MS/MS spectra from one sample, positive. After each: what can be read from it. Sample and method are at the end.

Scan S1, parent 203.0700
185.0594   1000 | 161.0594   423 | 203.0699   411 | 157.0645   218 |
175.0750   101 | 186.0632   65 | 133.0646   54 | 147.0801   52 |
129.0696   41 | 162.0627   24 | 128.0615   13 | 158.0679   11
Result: Ion C12H11O3+, likely [M+H]+ of C12H10O3; structure open. (p = 0.78). tR 2.2 min.
Fragment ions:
129.0696 C10H9+ loss of C2H2O3
133.0646 C9H9O+ loss of C3H2O2
147.0801 C10H11O+ loss of C2O2
157.0645 C11H9O+ loss of CH2O2
161.0594 C10H9O2+ loss of C2H2O
175.0750 C11H11O2+ loss of CO
185.0594 C12H9O2+ loss of H2O
203.0699 C12H11O3+ precursor

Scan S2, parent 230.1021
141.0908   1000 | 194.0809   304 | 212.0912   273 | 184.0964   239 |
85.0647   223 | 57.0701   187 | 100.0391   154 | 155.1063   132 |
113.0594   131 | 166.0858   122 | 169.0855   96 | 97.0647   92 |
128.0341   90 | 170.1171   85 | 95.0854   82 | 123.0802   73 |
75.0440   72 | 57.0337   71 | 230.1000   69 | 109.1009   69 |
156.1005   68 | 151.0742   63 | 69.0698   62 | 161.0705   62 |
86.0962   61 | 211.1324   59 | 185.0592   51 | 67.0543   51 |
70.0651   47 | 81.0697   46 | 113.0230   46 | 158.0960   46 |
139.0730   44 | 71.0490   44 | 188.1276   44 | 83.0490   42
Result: Ion C10H16NO5+, likely [M+H]+ of C10H15NO5; structure open. (p = 0.79). tR 2.2 min.
Fragment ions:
57.0337 C3H5O+ loss of C7H11NO4
57.0701 C4H9+ loss of C6H7NO5
67.0543 C5H7+ loss of C5H9NO5
69.0698 C5H9+ loss of C5H7NO5
70.0651 C4H8N+ loss of C6H8O5
71.0490 C4H7O+ loss of C6H9NO4
75.0440 C3H7O2+ loss of C7H9NO3
81.0697 C6H9+ loss of C4H7NO5
83.0490 C5H7O+ loss of C5H9NO4
85.0647 C5H9O+ loss of C5H7NO4
86.0962 C5H12N+ loss of C5H4O5
95.0854 C7H11+ loss of C3H5NO5
97.0647 C6H9O+ loss of C4H7NO4
100.0391 C4H6NO2+ loss of C6H10O3
109.1009 C8H13+ loss of C2H3NO5
113.0230 C5H5O3+ loss of C5H11NO2
113.0594 C6H9O2+ loss of C4H7NO3
123.0802 C8H11O+ loss of C2H5NO4
128.0341 C5H6NO3+ loss of C5H10O2
141.0908 C8H13O2+ loss of C2H3NO3
151.0742 C9H11O2+ loss of CH5NO3
155.1063 C9H15O2+ loss of CHNO3
166.0858 C9H12NO2+ loss of CH2O2 + H2O
169.0855 C9H13O3+ loss of CH3NO2
184.0964 C9H14NO3+ loss of CH2O2
194.0809 C10H12NO3+ loss of 2 H2O
212.0912 C10H14NO4+ loss of H2O
230.1000 C10H16NO5+ precursor

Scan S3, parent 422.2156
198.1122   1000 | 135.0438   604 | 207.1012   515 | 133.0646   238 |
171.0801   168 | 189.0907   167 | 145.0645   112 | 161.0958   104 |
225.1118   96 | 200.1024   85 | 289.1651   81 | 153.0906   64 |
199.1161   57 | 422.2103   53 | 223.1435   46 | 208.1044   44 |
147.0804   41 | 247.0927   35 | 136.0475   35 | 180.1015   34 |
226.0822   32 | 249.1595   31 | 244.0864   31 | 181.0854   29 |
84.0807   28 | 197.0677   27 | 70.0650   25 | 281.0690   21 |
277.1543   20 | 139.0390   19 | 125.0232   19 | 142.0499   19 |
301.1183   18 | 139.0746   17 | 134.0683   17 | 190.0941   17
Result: The ion is C22H32NO7+. (p = 0.93). tR 2.3 min.
Fragment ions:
133.0646 C9H9O+
135.0438 C8H7O2+
145.0645 C10H9O+
147.0804 C10H11O+
153.0906 C9H13O2+
161.0958 C11H13O+
171.0801 C12H11O+
189.0907 C12H13O2+
198.1122 C10H16NO3+
207.1012 C12H15O3+
225.1118 C12H17O4+ loss of C10H15NO3

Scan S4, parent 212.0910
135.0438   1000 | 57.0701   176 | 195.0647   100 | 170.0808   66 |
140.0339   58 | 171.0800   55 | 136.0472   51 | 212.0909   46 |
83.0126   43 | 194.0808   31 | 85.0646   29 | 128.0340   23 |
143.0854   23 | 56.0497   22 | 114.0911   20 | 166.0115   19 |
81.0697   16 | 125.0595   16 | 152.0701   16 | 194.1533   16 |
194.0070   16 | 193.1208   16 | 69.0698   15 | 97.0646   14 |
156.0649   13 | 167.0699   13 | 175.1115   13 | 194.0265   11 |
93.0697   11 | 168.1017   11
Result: The ion is C10H14NO4+. (p = 1.00). tR 2.4 min.
Fragment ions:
57.0701 C4H9+ loss of C6H5NO4
83.0126 C4H3O2+ loss of C6H11NO2
135.0438 C8H7O2+ loss of C2H7NO2
170.0808 C8H12NO3+ loss of C2H2O
195.0647 C10H11O4+ loss of NH3
212.0909 C10H14NO4+ precursor

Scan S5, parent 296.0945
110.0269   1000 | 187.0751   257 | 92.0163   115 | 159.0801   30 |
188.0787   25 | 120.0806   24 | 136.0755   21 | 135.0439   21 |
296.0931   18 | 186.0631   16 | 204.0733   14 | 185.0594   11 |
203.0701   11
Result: Level 4: C14H17NO4S | [M+H]+. tR 2.3 min.
Fragment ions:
92.0163 C2H6NOS+
110.0269 C2H8NO2S+ loss of C12H10O2
187.0751 C12H11O2+ loss of C2H7NO2S
296.0931 C14H18NO4S+ precursor

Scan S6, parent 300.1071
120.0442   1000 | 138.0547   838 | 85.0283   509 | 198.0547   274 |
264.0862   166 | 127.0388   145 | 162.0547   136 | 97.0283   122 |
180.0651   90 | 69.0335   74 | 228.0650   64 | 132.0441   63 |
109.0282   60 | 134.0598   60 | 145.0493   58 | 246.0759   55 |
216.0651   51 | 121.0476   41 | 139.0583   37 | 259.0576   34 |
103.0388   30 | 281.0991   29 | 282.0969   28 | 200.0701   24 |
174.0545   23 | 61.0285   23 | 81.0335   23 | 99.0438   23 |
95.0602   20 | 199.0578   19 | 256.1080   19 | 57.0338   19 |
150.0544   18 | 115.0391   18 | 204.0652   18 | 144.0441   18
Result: Ion C13H18NO7+, likely [M+H]+ of C13H17NO7; structure open. (p = 1.00). tR 2.2 min.
Fragment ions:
69.0335 C4H5O+
85.0283 C4H5O2+
97.0283 C5H5O2+
109.0282 C6H5O2+ loss of C7H13NO5
120.0442 C7H6NO+ loss of C6H12O6
127.0388 C6H7O3+ loss of C7H11NO4
132.0441 C8H6NO+ loss of C5H12O6
134.0598 C8H8NO+ loss of C5H10O6
138.0547 C7H8NO2+ loss of C6H10O5
145.0493 C6H9O4+ loss of C7H9NO3
162.0547 C9H8NO2+ loss of C4H10O5
180.0651 C9H10NO3+ loss of C4H8O4
198.0547 C12H8NO2+ loss of CH10O5
216.0651 C12H10NO3+ loss of CH8O4
228.0650 C13H10NO3+ loss of H8O4
246.0759 C13H12NO4+ loss of 3 H2O
264.0862 C13H14NO5+ loss of 2 H2O
Chance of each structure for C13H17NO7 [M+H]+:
O=C(O)c1ccccc1NC1OC(CO)C(O)C(O)C1O: 0.36
anthraniloyl-O-glucose, Nc1ccccc1C(=O)OC1OC(CO)C(O)C(O)C1O: 0.05
something else: 0.59

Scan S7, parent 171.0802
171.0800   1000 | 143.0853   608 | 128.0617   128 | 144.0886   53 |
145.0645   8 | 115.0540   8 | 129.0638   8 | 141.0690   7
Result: The ion is C12H11O+. Class: Naphthalenes. (p = 1.00). tR 2.5 min.
Fragment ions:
128.0617 C10H8+•
143.0853 C11H11+ loss of CO
171.0800 C12H11O+ precursor

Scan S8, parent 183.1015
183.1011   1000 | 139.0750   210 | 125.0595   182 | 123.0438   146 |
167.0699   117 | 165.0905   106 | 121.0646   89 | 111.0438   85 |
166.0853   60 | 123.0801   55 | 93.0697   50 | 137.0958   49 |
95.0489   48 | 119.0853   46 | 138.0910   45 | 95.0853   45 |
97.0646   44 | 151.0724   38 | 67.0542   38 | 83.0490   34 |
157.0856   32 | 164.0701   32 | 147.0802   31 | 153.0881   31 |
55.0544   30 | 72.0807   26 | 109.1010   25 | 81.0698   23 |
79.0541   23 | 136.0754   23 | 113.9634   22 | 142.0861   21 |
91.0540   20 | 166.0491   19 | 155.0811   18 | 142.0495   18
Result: The ion is C10H15O3+. (p = 1.00). tR 2.4 min.
Fragment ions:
55.0544 C4H7+ loss of C6H8O3
67.0542 C5H7+ loss of C5H8O3
79.0541 C6H7+ loss of C4H8O3
81.0698 C6H9+ loss of C4H6O3
83.0490 C5H7O+ loss of C5H8O2
91.0540 C7H7+ loss of C3H8O3
93.0697 C7H9+ loss of C3H6O3
95.0489 C6H7O+ loss of C4H8O2
95.0853 C7H11+ loss of C3H4O3
97.0646 C6H9O+ loss of C4H6O2
109.1010 C8H13+ loss of C2H2O3
111.0438 C6H7O2+ loss of C4H8O
119.0853 C9H11+ loss of CH2O2 + H2O
121.0646 C8H9O+ loss of C2H6O2
123.0438 C7H7O2+ loss of C3H8O
123.0801 C8H11O+ loss of C2H4O2
125.0595 C7H9O2+ loss of C3H6O
137.0958 C9H13O+ loss of CH2O2
139.0750 C8H11O2+ loss of C2H4O
147.0802 C10H11O+ loss of 2 H2O
157.0856 C8H13O3+ loss of C2H2
165.0905 C10H13O2+ loss of H2O
167.0699 C9H11O3+ loss of CH4
183.1011 C10H15O3+ precursor

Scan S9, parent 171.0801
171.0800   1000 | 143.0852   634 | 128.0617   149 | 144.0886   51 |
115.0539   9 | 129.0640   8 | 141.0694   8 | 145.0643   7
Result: The ion is C12H11O+. Class: Naphthalenes. (p = 1.00). tR 2.4 min.
Fragment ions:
128.0617 C10H8+•
143.0852 C11H11+ loss of CO
171.0800 C12H11O+ precursor

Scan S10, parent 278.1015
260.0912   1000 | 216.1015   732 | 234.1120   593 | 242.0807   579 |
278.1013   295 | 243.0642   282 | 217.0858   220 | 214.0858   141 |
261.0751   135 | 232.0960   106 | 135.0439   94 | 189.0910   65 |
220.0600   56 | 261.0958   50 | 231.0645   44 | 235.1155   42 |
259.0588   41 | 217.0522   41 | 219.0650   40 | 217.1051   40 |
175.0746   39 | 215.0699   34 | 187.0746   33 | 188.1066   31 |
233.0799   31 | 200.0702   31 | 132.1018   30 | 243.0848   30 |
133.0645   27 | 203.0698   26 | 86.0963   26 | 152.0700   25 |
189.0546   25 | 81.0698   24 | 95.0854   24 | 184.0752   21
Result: The ion is C14H16NO5+. (p = 0.99). tR 2.5 min.
Fragment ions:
135.0439 C8H7O2+ loss of C6H9NO3
189.0910 C12H13O2+ loss of C2H3NO3
214.0858 C13H12NO2+ loss of CH2O2 + H2O
216.1015 C13H14NO2+ loss of CH2O3
217.0858 C13H13O3+ loss of CH3NO2
219.0650 C12H11O4+ loss of C2H5NO
220.0600 C11H10NO4+ loss of C3H6O
231.0645 C13H11O4+ loss of CH5NO
232.0960 C13H14NO3+ loss of CH2O2
234.1120 C13H16NO3+ loss of CO2
242.0807 C14H12NO3+ loss of 2 H2O
243.0642 C14H11O4+ loss of H2O + NH3
260.0912 C14H14NO4+ loss of H2O
261.0751 C14H13O5+ loss of NH3
278.1013 C14H16NO5+ precursor

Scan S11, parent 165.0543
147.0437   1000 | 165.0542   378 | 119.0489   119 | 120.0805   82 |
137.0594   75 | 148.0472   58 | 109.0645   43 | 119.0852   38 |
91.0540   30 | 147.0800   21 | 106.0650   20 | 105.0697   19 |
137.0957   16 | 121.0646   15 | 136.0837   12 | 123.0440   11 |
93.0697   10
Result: The ion is C9H9O3+. Class: Cinnamic acids and derivatives. (p = 1.00). tR 2.5 min.
Fragment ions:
109.0645 C7H9O+ loss of C2O2
119.0489 C8H7O+ loss of CH2O2
137.0594 C8H9O2+ loss of CO
147.0437 C9H7O2+ loss of H2O
165.0542 C9H9O3+ precursor

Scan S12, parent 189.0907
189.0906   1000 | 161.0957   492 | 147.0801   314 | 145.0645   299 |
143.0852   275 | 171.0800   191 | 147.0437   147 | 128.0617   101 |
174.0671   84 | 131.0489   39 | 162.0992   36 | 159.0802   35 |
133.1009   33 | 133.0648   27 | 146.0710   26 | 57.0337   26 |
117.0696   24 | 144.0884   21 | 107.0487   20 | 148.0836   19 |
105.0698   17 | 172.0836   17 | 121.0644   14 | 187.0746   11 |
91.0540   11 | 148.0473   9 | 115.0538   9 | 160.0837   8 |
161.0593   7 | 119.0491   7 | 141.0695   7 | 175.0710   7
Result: The ion is C12H13O2+. (p = 1.00). tR 2.5 min.
Fragment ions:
57.0337 C3H5O+ loss of C9H8O
107.0487 C7H7O+ loss of C5H6O
117.0696 C9H9+ loss of C3H4O2
128.0617 C10H8+•
131.0489 C9H7O+ loss of C3H6O
133.0648 C9H9O+ loss of C3H4O
133.1009 C10H13+ loss of C2O2
143.0852 C11H11+ loss of CH2O2
145.0645 C10H9O+ loss of C2H4O
147.0437 C9H7O2+ loss of C3H6
147.0801 C10H11O+ loss of C2H2O
159.0802 C11H11O+ loss of CH2O
161.0957 C11H13O+ loss of CO
171.0800 C12H11O+ loss of H2O
174.0671 C11H10O2+•
189.0906 C12H13O2+ precursor

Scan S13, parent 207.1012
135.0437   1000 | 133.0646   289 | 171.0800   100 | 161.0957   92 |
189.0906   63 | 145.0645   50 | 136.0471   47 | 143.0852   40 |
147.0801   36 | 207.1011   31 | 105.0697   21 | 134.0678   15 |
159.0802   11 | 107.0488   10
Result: The ion is C12H15O3+. (p = 1.00). tR 2.4 min.
Fragment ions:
133.0646 C9H9O+ loss of C3H6O2
135.0437 C8H7O2+ loss of C4H8O
143.0852 C11H11+ loss of CH2O2 + H2O
145.0645 C10H9O+ loss of C2H6O2
161.0957 C11H13O+ loss of CH2O2
171.0800 C12H11O+ loss of 2 H2O
189.0906 C12H13O2+ loss of H2O
207.1011 C12H15O3+ precursor

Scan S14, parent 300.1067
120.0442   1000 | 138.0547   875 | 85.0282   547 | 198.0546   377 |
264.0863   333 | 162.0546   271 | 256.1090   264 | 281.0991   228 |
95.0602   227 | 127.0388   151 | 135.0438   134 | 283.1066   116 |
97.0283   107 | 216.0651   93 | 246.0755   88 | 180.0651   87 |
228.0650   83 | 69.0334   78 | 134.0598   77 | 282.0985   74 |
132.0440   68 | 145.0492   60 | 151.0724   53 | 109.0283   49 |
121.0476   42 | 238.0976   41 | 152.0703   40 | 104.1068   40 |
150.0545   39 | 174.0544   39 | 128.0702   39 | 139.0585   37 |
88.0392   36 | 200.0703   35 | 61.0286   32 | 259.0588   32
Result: Ion C13H18NO7+, likely [M+H]+ of C13H17NO7; structure open. (p = 0.97). tR 2.4 min.
Fragment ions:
69.0334 C4H5O+
85.0282 C4H5O2+
97.0283 C5H5O2+
109.0283 C6H5O2+ loss of C7H13NO5
120.0442 C7H6NO+ loss of C6H12O6
127.0388 C6H7O3+ loss of C7H11NO4
132.0440 C8H6NO+ loss of C5H12O6
134.0598 C8H8NO+ loss of C5H10O6
135.0438 C8H7O2+ loss of C5H11NO5
138.0547 C7H8NO2+ loss of C6H10O5
145.0492 C6H9O4+ loss of C7H9NO3
152.0703 C8H10NO2+ loss of C5H8O5
162.0546 C9H8NO2+ loss of C4H10O5
180.0651 C9H10NO3+ loss of C4H8O4
198.0546 C12H8NO2+ loss of CH10O5
216.0651 C12H10NO3+ loss of CH8O4
228.0650 C13H10NO3+ loss of H8O4
246.0755 C13H12NO4+ loss of 3 H2O
264.0863 C13H14NO5+ loss of 2 H2O
Chance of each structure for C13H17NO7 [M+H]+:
O=C(O)c1ccccc1NC1OC(CO)C(O)C(O)C1O: 0.36
anthraniloyl-O-glucose, Nc1ccccc1C(=O)OC1OC(CO)C(O)C(O)C1O: 0.05
something else: 0.59

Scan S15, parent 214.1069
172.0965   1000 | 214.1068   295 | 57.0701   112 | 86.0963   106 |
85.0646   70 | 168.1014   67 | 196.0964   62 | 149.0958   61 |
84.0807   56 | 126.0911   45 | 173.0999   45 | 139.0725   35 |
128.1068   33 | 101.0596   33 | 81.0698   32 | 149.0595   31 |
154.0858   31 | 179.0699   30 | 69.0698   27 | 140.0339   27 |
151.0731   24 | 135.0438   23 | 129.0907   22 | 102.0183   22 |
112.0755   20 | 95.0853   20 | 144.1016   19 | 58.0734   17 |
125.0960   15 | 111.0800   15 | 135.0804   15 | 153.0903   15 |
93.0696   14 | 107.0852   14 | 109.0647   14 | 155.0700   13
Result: Ion C10H16NO4+, likely [M+H]+ of C10H15NO4; structure open. (p = 0.77). tR 2.2 min.
Fragment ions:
57.0701 C4H9+ loss of C6H7NO4
84.0807 C5H10N+ loss of C5H6O4
85.0646 C5H9O+ loss of C5H7NO3
86.0963 C5H12N+ loss of C5H4O4
126.0911 C7H12NO+ loss of C3H4O3
168.1014 C9H14NO2+ loss of CH2O2
172.0965 C8H14NO3+ loss of C2H2O
196.0964 C10H14NO3+ loss of H2O
214.1068 C10H16NO4+ precursor

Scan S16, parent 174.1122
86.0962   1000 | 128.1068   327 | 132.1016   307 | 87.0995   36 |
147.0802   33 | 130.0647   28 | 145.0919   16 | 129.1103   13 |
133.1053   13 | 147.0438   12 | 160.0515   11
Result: [M+H]+, C8H15NO3, CC(=O)NC(CC(C)C)C(=O)O, N-acetyl-l-leucine [level 2] The isomer N-Acetyl-D-allo-isoleucine (CCC(C)C(N=C(C)O)C(=O)O) fits about as well. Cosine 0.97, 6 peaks. tR 2.4 min.
Fragment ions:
86.0962 C5H12N+ loss of C3H4O3
128.1068 C7H14NO+ loss of CH2O2
132.1016 C6H14NO2+ loss of C2H2O

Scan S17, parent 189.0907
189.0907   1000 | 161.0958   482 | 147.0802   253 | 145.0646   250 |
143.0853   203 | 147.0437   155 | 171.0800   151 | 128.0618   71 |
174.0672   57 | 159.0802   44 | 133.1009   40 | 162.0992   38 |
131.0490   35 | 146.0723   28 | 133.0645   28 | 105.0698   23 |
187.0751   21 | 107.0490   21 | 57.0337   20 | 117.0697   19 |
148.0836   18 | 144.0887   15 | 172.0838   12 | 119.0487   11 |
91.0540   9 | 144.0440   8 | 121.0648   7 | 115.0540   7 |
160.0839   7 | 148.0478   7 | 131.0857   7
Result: The ion is C12H13O2+. (p = 1.00). tR 2.3 min.
Fragment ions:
57.0337 C3H5O+ loss of C9H8O
105.0698 C8H9+ loss of C4H4O2
107.0490 C7H7O+ loss of C5H6O
128.0618 C10H8+•
131.0490 C9H7O+ loss of C3H6O
133.0645 C9H9O+ loss of C3H4O
133.1009 C10H13+ loss of C2O2
143.0853 C11H11+ loss of CH2O2
145.0646 C10H9O+ loss of C2H4O
147.0437 C9H7O2+ loss of C3H6
147.0802 C10H11O+ loss of C2H2O
159.0802 C11H11O+ loss of CH2O
161.0958 C11H13O+ loss of CO
171.0800 C12H11O+ loss of H2O
174.0672 C11H10O2+•
189.0907 C12H13O2+ precursor

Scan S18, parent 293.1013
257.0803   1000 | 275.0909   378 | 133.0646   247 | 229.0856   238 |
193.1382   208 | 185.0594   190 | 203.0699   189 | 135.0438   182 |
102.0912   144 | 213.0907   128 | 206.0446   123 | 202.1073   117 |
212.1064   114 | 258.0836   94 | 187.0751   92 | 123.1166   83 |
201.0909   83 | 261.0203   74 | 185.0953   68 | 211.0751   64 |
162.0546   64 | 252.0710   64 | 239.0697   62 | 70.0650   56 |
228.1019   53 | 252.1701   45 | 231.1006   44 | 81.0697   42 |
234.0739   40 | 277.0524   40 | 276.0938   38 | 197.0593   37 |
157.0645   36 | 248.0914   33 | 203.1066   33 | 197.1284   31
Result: Ion C15H17O6+, likely [M+H]+ of C15H16O6; structure open. (p = 0.94). tR 2.6 min.
Fragment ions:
81.0697 C6H9+
133.0646 C9H9O+ loss of C6H8O5
135.0438 C8H7O2+ loss of C7H10O4
185.0594 C12H9O2+ loss of C3H8O4
185.0953 C13H13O+ loss of C2H4O5
187.0751 C12H11O2+ loss of C3H6O4
201.0909 C13H13O2+ loss of C2H4O4
203.0699 C12H11O3+ loss of C3H6O3
211.0751 C14H11O2+ loss of CH6O4
213.0907 C14H13O2+ loss of CH4O4
229.0856 C14H13O3+ loss of CH2O2 + H2O
231.1006 C14H15O3+ loss of CH2O3
239.0697 C15H11O3+ loss of 3 H2O
257.0803 C15H13O4+ loss of 2 H2O
275.0909 C15H15O5+ loss of H2O
Chance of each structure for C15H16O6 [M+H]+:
Altenuene, COc1cc(O)c2c(c1)C1=CC(O)C(O)CC1(C)OC2=O: 0.47
something else: 0.53

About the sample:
Organism or sample type: Alternaria
Mass spectrometer: Q Exactive
Study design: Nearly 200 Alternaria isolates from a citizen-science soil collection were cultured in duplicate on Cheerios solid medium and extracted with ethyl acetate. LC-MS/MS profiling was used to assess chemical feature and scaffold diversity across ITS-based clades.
Material: fungal culture extract
Extract: ethyl acetate
Method: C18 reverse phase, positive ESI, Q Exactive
Time: 3 weeks
Project: Chemical and Genetic Fungal Diversity
